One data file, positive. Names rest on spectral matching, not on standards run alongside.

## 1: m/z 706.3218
70.0655 100 [C4H8N+]
84.0447 9 [C4H6NO+]
98.0602 12 [C5H8NO+]
101.0711 10 [C4H9N2O+]
104.0529 9 [C4H10NS+]
126.0553 9 [C6H8NO2+]
206.1004 9
216.0984 15 [C8H14N3O4+]
217.0820 13 [C8H13N2O5+]
226.1189 29 [C10H16N3O3+]
251.1215 24 [C13H19N2OS+]
279.1164 11
331.1614 25 [C13H23N4O6+]
428.2148 86 [C18H30N5O7+]
Interpretation: Ion C32H48N7O9S+, likely [M+H]+ of C32H47N7O9S; structure open. Likely class: Polypeptides. Retention 5.0 min.
Candidates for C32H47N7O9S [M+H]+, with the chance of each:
- CSCCC(N)C(=O)NC(Cc1ccccc1)C(=O)N1CCCC1C(=O)N1CCCC1C(=O)NC(CCC(N)=O)C(=O)NC(CO)C(=O)O (in silico) 0.18
- other 0.82

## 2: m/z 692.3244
70.0656 22 [C4H8N+]
86.0602 66 [C4H8NO+]
86.0966 13 [C5H12N+]
102.0551 16 [C4H8NO2+]
120.0809 34 [C8H10N+]
143.0817 44 [C6H11N2O2+]
143.1182 13 [C7H15N2O+]
171.0767 100 [C7H11N2O3+]
223.1076 16 [C11H15N2O3+]
231.1136 16 [C13H15N2O2+]
272.1249 15
300.1196 73
447.1876 8
522.2199 17 [C23H32N5O9+]
Interpretation: Ion C31H46N7O11+, likely [M+H]+ of C31H45N7O11; structure open. Retention 5.0 min.

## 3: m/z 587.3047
70.0656 34 [C4H8N+]
86.0603 35 [C4H8NO+]
86.0966 76 [C5H12N+]
143.0817 30 [C6H11N2O2+]
143.1181 31 [C7H15N2O+]
169.1337 17 [C9H17N2O+]
171.0767 100 [C7H11N2O3+]
171.1130 9 [C8H15N2O2+]
197.1287 12 [C10H17N2O2+]
247.1293 10 [C10H19N2O5+]
256.1660 12 [C12H22N3O3+]
284.1609 24 [C13H22N3O4+]
302.1716 16 [C13H24N3O5+]
417.1986 46 [C17H29N4O8+]
Interpretation: Ion C25H43N6O10+, likely [M+H]+ of C25H42N6O10; structure open. Retention 5.1 min.
Candidates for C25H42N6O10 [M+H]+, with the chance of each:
- CCC(C)C(NC(=O)CNC(=O)C1CC(O)CN1C(=O)C(NC(=O)CN)C(C)CC)C(=O)NC(CC(=O)O)C(=O)O (in silico) 0.10
- other 0.90

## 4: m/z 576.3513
70.0655 72 [C4H8N+]
86.0966 14 [C5H12N+]
110.0714 100 [C5H8N3+]
116.0707 41 [C5H10NO2+]
138.0663 11 [C6H8N3O+]
178.1340 31 [C10H16N3+]
183.1494 97 [C10H19N2O+]
206.1290 8 [C11H16N3O+]
211.1443 86 [C11H19N2O2+]
223.1556 95 [C11H19N4O+]
229.1550 9 [C11H21N2O3+]
251.1506 94 [C12H19N4O2+]
326.2076 32 [C16H28N3O4+]
461.2872 6 [C23H37N6O4+]
Interpretation: Ion C28H46N7O6+, likely [M+H]+ of C28H45N7O6; structure open. Retention 5.1 min.
Candidates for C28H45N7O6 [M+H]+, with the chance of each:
- CC(C)CC(NC(=O)C1CCCN1C(=O)C(CC(C)C)NC(=O)C(N)Cc1cnc[nH]1)C(=O)N1CCCC1C(=O)O 0.30
- CC(C)CC(N)C(=O)NC(Cc1cnc[nH]1)C(=O)N1CCCC1C(=O)NC(CC(C)C)C(=O)N1CCCC1C(=O)O (in silico) 0.04
- other 0.66

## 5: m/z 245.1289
58.0657 10 [C3H8N+]
86.0966 6 [C5H12N+]
116.0707 28 [C5H10NO2+]
130.0652 12 [C9H8N+]
146.0602 15 [C9H8NO+ (C5H9NO lost)]
158.0966 14 [C11H12N+ (C3H5NO2 lost)]
159.0918 7 [C10H11N2+ (C4H6O2 lost)]
168.0809 11 [C12H10N+ (C2H7NO2 lost)]
171.1044 14 [C12H13N+•]
172.1122 100 [C12H14N+ (C2H3NO2 lost)]
182.0966 71 [C13H12N+ (CH5NO2 lost)]
188.0708 55 [C11H10NO2+ (C3H7N lost)]
228.1021 84 [C14H14NO2+ (NH3 lost)]
245.1287 92 [precursor]
Interpretation: The ion is C14H17N2O2+. Retention 5.1 min.

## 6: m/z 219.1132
120.0809 100 [C8H10N+ (C4H5NO2 lost)]
146.0966 10 [C10H12N+ (C2H3NO2 lost)]
174.0916 7 [C11H12NO+ (CH3NO lost)]
191.1181 13 [C11H15N2O+ (CO lost)]
219.1131 23 [precursor]
Interpretation: The ion is C12H15N2O2+. Likely class: Carboxylic acids and derivatives. Retention 5.1 min.
Candidates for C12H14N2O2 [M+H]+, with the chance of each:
- Cyclo(L-Phe-Ala), CC1NC(=O)C(Cc2ccccc2)NC1=O 0.46
- other 0.54

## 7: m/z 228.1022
167.0732 10 [C12H9N+•]
168.0810 24 [C12H10N+ (C2H4O2 lost)]
182.0967 100 [C13H12N+ (CH2O2 lost)]
210.0916 5 [C14H12NO+ (H2O lost)]
228.1022 48 [precursor]
Interpretation: The ion is C14H14NO2+. Retention 5.2 min.

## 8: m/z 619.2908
70.0656 66 [C4H8N+]
86.0967 7 [C5H12N+]
98.0602 6 [C5H8NO+]
104.0529 6 [C4H10NS+]
120.0809 6 [C8H10N+]
126.0552 6 [C6H8NO2+]
130.0500 9 [C5H8NO3+]
147.0766 26 [C5H11N2O3+]
195.1131 4 [C10H15N2O2+]
227.1028 6 [C10H15N2O4+]
244.1297 66 [C10H18N3O4+]
251.1218 15 [C13H19N2OS+]
279.1167 8
341.1826 100 [C15H25N4O5+]
Interpretation: Ion C29H43N6O7S+, likely [M+H]+ of C29H42N6O7S; structure open. Retention 5.2 min.
Candidates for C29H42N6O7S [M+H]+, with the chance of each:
- CSCCC(N)C(=O)NC(Cc1ccccc1)C(=O)N1CCCC1C(=O)N1CCCC1C(=O)NC(CCC(N)=O)C(=O)O (in silico) 0.23
- other 0.77

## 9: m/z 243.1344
84.0446 70 [C4H6NO+]
86.0966 100 [C5H12N+]
129.0660 10 [C5H9N2O2+]
132.1021 76 [C6H14NO2+]
141.0660 8 [C6H9N2O2+]
197.1287 63 [C10H17N2O2+ (CH2O2 lost)]
243.1343 17 [precursor]
Interpretation: Ion C11H19N2O4+, likely [M+H]+ of C11H18N2O4; structure open. Retention 5.2 min.
Candidates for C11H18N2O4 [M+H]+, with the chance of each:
- 3-(5-butan-2-yl-3,6-dioxopiperazin-2-yl)propanoic acid, CCC(C)C1NC(=O)C(CCC(=O)O)NC1=O 0.07
- PyroglutamylIsoleucine, CCC(C)C(NC(=O)C1CCC(=O)N1)C(=O)O 0.06
- Pyroglutamylleucine, CC(C)CC(NC(=O)C1CCC(=O)N1)C(=O)O 0.05
- other 0.82

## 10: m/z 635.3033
70.0656 37 [C4H8N+]
86.0603 84 [C4H8NO+]
86.0967 21 [C5H12N+]
102.0551 14 [C4H8NO2+]
120.0809 25 [C8H10N+]
143.0817 57 [C6H11N2O2+]
143.1179 16 [C7H15N2O+]
166.0866 28 [C9H12NO2+]
171.0768 100 [C7H11N2O3+]
187.0717 14 [C7H11N2O4+]
231.1132 16 [C13H15N2O2+]
277.1190 33
300.1196 67 [C12H18N3O6+]
465.1985 46 [C21H29N4O8+]
Interpretation: Ion C29H43N6O10+, likely [M+H]+ of C29H42N6O10; structure open. Likely class: Carboxylic acids and derivatives. Retention 5.2 min.
Candidates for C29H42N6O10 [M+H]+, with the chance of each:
- CCC(C)C(NC(=O)CN)C(=O)N1CC(O)CC1C(=O)NCC(=O)NC(CCC(=O)O)C(=O)NC(Cc1ccccc1)C(=O)O (in silico) 0.13
- CC(C)CC(NC(=O)CN)C(=O)N1CC(O)CC1C(=O)NCC(=O)NC(CCC(=O)O)C(=O)NC(Cc1ccccc1)C(=O)O (in silico) 0.06
- other 0.81

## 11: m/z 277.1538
70.0656 10 [C4H8N+]
86.0966 41 [C5H12N+]
107.0493 23 [C7H7O+]
114.0915 6 [C6H12NO+]
136.0759 100 [C8H10NO+]
171.1131 15 [C8H15N2O2+]
204.1385 10 [C13H18NO+ (C2H3NO2 lost)]
232.1335 7 [C14H18NO2+ (CH3NO lost)]
249.1600 16 [C14H21N2O2+ (CO lost)]
277.1550 41 [precursor]
Interpretation: Tentative composition C15H21N2O3+. Retention 5.2 min.

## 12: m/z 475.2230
70.0655 63 [C4H8N+]
171.0767 14 [C7H11N2O3+]
219.0802 10
229.1550 100 [C11H21N2O3+]
Interpretation: The ion is C20H35N4O7S+. Retention 5.2 min.

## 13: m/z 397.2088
70.0655 100 [C4H8N+]
183.1495 15 [C10H19N2O+]
229.1550 27 [C11H21N2O3+]
266.1140 14 [C12H16N3O4+]
351.2032 15 [C17H27N4O4+ (CH2O2 lost)]
Interpretation: Ion C18H29N4O6+, likely [M+H]+ of C18H28N4O6; structure open. Likely class: Polypeptides. Retention 5.3 min.
Candidates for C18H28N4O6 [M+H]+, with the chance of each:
- CCC(C)C(NC(=O)C1CCCN1C(=O)CNC(=O)C1CCC(=O)N1)C(=O)O (in silico) 0.11
- CC(C)CC(NC(=O)C1CCCN1C(=O)CNC(=O)C1CCC(=O)N1)C(=O)O (in silico) 0.03
- other 0.86

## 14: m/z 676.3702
70.0656 79 [C4H8N+]
86.0967 52 [C5H12N+]
127.0868 64 [C6H11N2O+]
136.0759 99 [C8H10NO+]
155.0817 100 [C7H11N2O2+]
181.0973 24 [C9H13N2O2+]
183.1494 48 [C10H19N2O+]
211.1443 19 [C11H19N2O2+]
231.1719 7
240.1712 20 [C12H22N3O2+]
268.1659 32 [C13H22N3O3+]
292.1301 12
328.2233 15 [C16H30N3O4+]
385.2453 19
Interpretation: Ion C32H50N7O9+, likely [M+H]+ of C32H49N7O9; structure open. Likely class: Carboxylic acids and derivatives. Retention 5.3 min.

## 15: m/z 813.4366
70.0655 100 [C4H8N+]
72.0811 33 [C4H10N+]
86.0966 14 [C5H12N+]
159.0767 13 [C6H11N2O3+]
171.1130 11 [C8H15N2O2+]
183.1494 90 [C10H19N2O+]
187.0715 12 [C7H11N2O4+]
199.1079 13 [C9H15N2O3+]
211.1444 53 [C11H19N2O2+]
215.1394 17 [C10H19N2O3+]
217.1186 63 [C9H17N2O4+]
294.1816 16 [C15H24N3O3+]
312.1921 44
318.1665 19
Interpretation: Ion C36H61N8O13+, likely [M+H]+ of C36H60N8O13; structure open. Likely class: Polypeptides. Retention 5.3 min.

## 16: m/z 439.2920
70.0655 100 [C4H8N+]
86.0966 26 [C5H12N+]
98.0602 11 [C5H8NO+]
116.0708 4 [C5H10NO2+]
126.0552 8 [C6H8NO2+]
183.1495 33 [C10H19N2O+]
211.1444 31 [C11H19N2O2+]
229.1551 55 [C11H21N2O3+]
326.2078 38 [C16H28N3O4+]
439.2929 7 [precursor]
Interpretation: Ion C22H39N4O5+, likely [M+H]+ of C22H38N4O5; structure open. Retention 5.3 min.
Candidates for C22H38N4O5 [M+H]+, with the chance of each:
- CC(C)CC(N)C(=O)N1CCCC1C(=O)N1CCCC1C(=O)NC(CC(C)C)C(=O)O 0.04
- CCC(C)C(NC(=O)C1CCCN1C(=O)C1CCCN1C(=O)C(N)CC(C)C)C(=O)O (in silico) 0.04
- CCC(C)C(N)C(=O)N1CCCC1C(=O)N1CCCC1C(=O)NC(C(=O)O)C(C)CC (in silico) 0.03
- CCC(C)C(N)C(=O)N1CCCC1C(=O)N1CCCC1C(=O)NC(CC(C)C)C(=O)O (in silico) 0.03
- other 0.86

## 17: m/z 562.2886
56.0500 8 [C3H6N+]
70.0656 84 [C4H8N+]
72.0812 5 [C4H10N+]
86.0966 11 [C5H12N+]
104.0529 28 [C4H10NS+]
130.0864 4 [C6H12NO2+]
141.0662 5 [C6H9N2O2+]
185.0923 14 [C8H13N2O3+]
203.1031 5 [C8H15N2O4+]
229.1550 100 [C11H21N2O3+]
316.1341 4
360.1952 4 [C16H30N3O4S+]
Interpretation: Ion C24H44N5O8S+, likely [M+H]+ of C24H43N5O8S; structure open. Retention 5.3 min.
Candidates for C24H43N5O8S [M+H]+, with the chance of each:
- CSCCC(NC(=O)C(NC(=O)C(N)C(C)O)C(C)O)C(=O)N1CCCC1C(=O)NC(CC(C)C)C(=O)O (in silico) 0.07
- CCC(C)C(NC(=O)C1CCCN1C(=O)C(CCSC)NC(=O)C(NC(=O)C(N)C(C)O)C(C)O)C(=O)O (in silico) 0.05
- other 0.88

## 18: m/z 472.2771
70.0655 5 [C4H8N+]
86.0602 67 [C4H8NO+]
86.0966 13 [C5H12N+]
143.0816 23 [C6H11N2O2+]
143.1180 15 [C7H15N2O+]
171.0766 39 [C7H11N2O3+]
189.1234 8 [C8H17N2O3+]
302.1714 100 [C13H24N3O5+]
Interpretation: Ion C21H38N5O7+, likely [M+H]+ of C21H37N5O7; structure open. Retention 5.3 min.

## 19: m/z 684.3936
70.0655 48 [C4H8N+]
86.0966 48 [C5H12N+]
133.0609 8 [C4H9N2O3+]
185.1650 7 [C10H21N2O+]
213.0872 11 [C9H13N2O4+]
215.1394 27 [C10H19N2O3+]
230.1139 100 [C9H16N3O4+]
243.1343 62 [C11H19N2O4+]
356.2185 18
Interpretation: Ion C31H54N7O10+, likely [M+H]+ of C31H53N7O10; structure open. Retention 5.3 min.

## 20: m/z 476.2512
70.0655 100 [C4H8N+]
127.0867 9 [C6H11N2O+]
129.1024 7 [C6H13N2O+]
155.0817 28 [C7H11N2O2+]
223.1080 5 [C11H15N2O3+]
320.1609 62 [C16H22N3O4+]
Interpretation: Ion C23H34N5O6+, likely [M+H]+ of C23H33N5O6; structure open. Retention 5.4 min.
Candidates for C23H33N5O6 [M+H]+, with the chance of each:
- CC(C)C(NC(=O)CN)C(=O)N1CCCC1C(=O)NCC(=O)NC(Cc1ccccc1)C(=O)O (in silico) 0.18
- other 0.82

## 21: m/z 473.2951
70.0655 15 [C4H8N+]
72.0812 9 [C4H10N+]
86.0602 6 [C4H8NO+]
86.0966 100 [C5H12N+]
102.0551 5 [C4H8NO2+]
118.0863 5 [C5H12NO2+]
197.1286 5 [C10H17N2O2+]
215.1394 31 [C10H19N2O3+]
231.1707 31 [C11H23N2O3+]
243.1343 48 [C11H19N2O4+]
302.1716 5 [C13H24N3O5+]
303.1743 7
356.2185 4 [C17H30N3O5+]
Interpretation: Ion C22H41N4O7+, likely [M+H]+ of C22H40N4O7; structure open. Retention 5.4 min.

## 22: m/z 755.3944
70.0655 97 [C4H8N+]
86.0966 43 [C5H12N+]
167.0818 18 [C8H11N2O2+]
183.1496 7 [C10H19N2O+]
184.1084 15 [C8H14N3O2+]
195.0767 9 [C9H11N2O3+]
212.1033 73 [C9H14N3O3+]
229.1551 100 [C11H21N2O3+]
440.2509 18
Interpretation: Ion C33H55N8O12+, likely [M+H]+ of C33H54N8O12; structure open. Likely class: Peptidomimetics. Retention 5.5 min.
Candidates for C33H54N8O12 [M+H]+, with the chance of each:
- CCC(C)C(NC(=O)C1CCCN1C(=O)C(CC(N)=O)NC(=O)C1CCCN1C(=O)C(NC(=O)C(CC(=O)O)NC(=O)C(N)CO)C(C)CC)C(=O)O (in silico) 0.10
- other 0.90

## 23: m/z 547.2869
70.0656 100 [C4H8N+]
72.0812 24 [C4H10N+]
86.0966 6 [C5H12N+]
120.0810 4 [C8H10N+]
127.0868 10 [C6H11N2O+]
155.0818 33 [C7H11N2O2+]
223.1083 5 [C11H15N2O3+]
320.1611 72 [C16H22N3O4+]
Interpretation: Ion C26H39N6O7+, likely [M+H]+ of C26H38N6O7; structure open. Retention 5.5 min.

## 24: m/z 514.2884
70.0656 56 [C4H8N+]
72.0812 21 [C4H10N+]
86.0967 4 [C5H12N+]
159.0768 6 [C6H11N2O3+]
187.0718 5 [C7H11N2O4+]
229.1551 100 [C11H21N2O3+]
Interpretation: The ion is C23H40N5O8+. Retention 5.6 min.

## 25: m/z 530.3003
70.0655 100 [C4H8N+]
72.0812 13 [C4H10N+]
86.0967 23 [C5H12N+]
116.0708 12 [C5H10NO2+]
120.0811 13 [C8H10N+]
169.0976 9 [C8H13N2O2+]
171.1130 5 [C8H15N2O2+]
173.0923 16 [C7H13N2O3+]
183.1495 25 [C10H19N2O+]
211.1447 16 [C11H19N2O2+]
217.1340 39 [C13H17N2O+]
245.1290 30 [C14H17N2O2+]
320.1622 5
360.1921 9 [C19H26N3O4+]
Interpretation: Ion C27H40N5O6+, likely [M+H]+ of C27H39N5O6; structure open. Retention 5.6 min.
Candidates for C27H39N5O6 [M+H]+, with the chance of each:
- CC(NC(=O)C(N)C(C)C)C(=O)N1CCCC1C(=O)NC(Cc1ccccc1)C(=O)N1CCCC1C(=O)O 0.30
- other 0.70

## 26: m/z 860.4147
70.0655 45 [C4H8N+]
86.0602 32 [C4H8NO+]
86.0966 14 [C5H12N+]
120.0810 10 [C8H10N+]
127.0868 8 [C6H11N2O+]
143.0817 22 [C6H11N2O2+]
155.0818 10 [C7H11N2O2+]
171.0767 66 [C7H11N2O3+]
177.1024 10 [C10H13N2O+]
188.1033 24 [C7H14N3O3+]
203.1029 100 [C8H15N2O4+]
260.1248 13
284.1610 8
373.1724 66
Interpretation: Ion C39H58N9O13+, likely [M+H]+ of C39H57N9O13; structure open. Likely class: Polypeptides. Retention 5.6 min.

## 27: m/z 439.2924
70.0655 100 [C4H8N+]
86.0966 80 [C5H12N+]
98.0601 7 [C5H8NO+]
116.0707 36 [C5H10NO2+]
126.0552 5 [C6H8NO2+]
183.1494 89 [C10H19N2O+]
211.1443 98 [C11H19N2O2+]
229.1550 21 [C11H21N2O3+]
324.2285 30 [C17H30N3O3+]
326.2079 9 [C16H28N3O4+]
439.2919 19 [precursor]
Interpretation: Ion C22H39N4O5+, likely [M+H]+ of C22H38N4O5; structure open. Retention 5.7 min.
Candidates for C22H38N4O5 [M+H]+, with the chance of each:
- CC(C)CC(N)C(=O)N1CCCC1C(=O)NC(CC(C)C)C(=O)N1CCCC1C(=O)O (in silico) 0.07
- CCC(C)C(N)C(=O)N1CCCC1C(=O)NC(CC(C)C)C(=O)N1CCCC1C(=O)O (in silico) 0.04
- CCC(C)C(NC(=O)C1CCCN1C(=O)C(N)CC(C)C)C(=O)N1CCCC1C(=O)O (in silico) 0.03
- other 0.86

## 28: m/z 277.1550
86.0966 49 [C5H12N+]
107.0493 21 [C7H7O+]
114.0915 5 [C6H12NO+]
136.0759 100 [C8H10NO+]
171.1130 10 [C8H15N2O2+]
204.1386 26 [C13H18NO+ (C2H3NO2 lost)]
232.1335 6 [C14H18NO2+ (CH3NO lost)]
249.1601 25 [C14H21N2O2+ (CO lost)]
277.1551 46 [precursor]
Interpretation: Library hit: Cyclo(Tyr-Leu); C15H20N2O3; [M+H]+; CC(C)CC1NC(=O)C(Cc2ccc(O)cc2)NC1=O. Isomers are not excluded. Retention 5.7 min.

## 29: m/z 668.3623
70.0656 97 [C4H8N+]
167.0818 14 [C8H11N2O2+]
183.1494 4 [C10H19N2O+]
184.1083 12 [C8H14N3O2+]
195.0766 9 [C9H11N2O3+]
201.1236 9 [C9H17N2O3+]
212.1032 61 [C9H14N3O3+]
229.1550 100 [C11H21N2O3+]
440.2514 19
Interpretation: Ion C30H50N7O10+, likely [M+H]+ of C30H49N7O10; structure open. Retention 5.7 min.

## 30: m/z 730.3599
70.0655 100 [C4H8N+]
84.0810 14 [C5H10N+]
129.1024 18 [C6H13N2O+]
130.0864 7 [C6H12NO2+]
147.1129 14 [C6H15N2O2+]
167.0818 5 [C8H11N2O2+]
217.1339 19 [C13H17N2O+]
226.1553 10 [C11H20N3O2+]
244.1659 27 [C11H22N3O3+]
Interpretation: The ion is C35H52N7O8S+. Retention 5.7 min.

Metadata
Source given for the study: 818|Bacteroides thetaiotaomicron
MS platform: Q Exactive
Study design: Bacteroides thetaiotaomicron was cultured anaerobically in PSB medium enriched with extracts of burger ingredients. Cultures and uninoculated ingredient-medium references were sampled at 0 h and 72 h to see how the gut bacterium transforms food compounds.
Extract: C18 SPE, methanol-water (1:1)
Medium: PSB
Treatment: Mayonnaise extract
Method: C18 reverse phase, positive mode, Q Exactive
Time: 0 h
Project: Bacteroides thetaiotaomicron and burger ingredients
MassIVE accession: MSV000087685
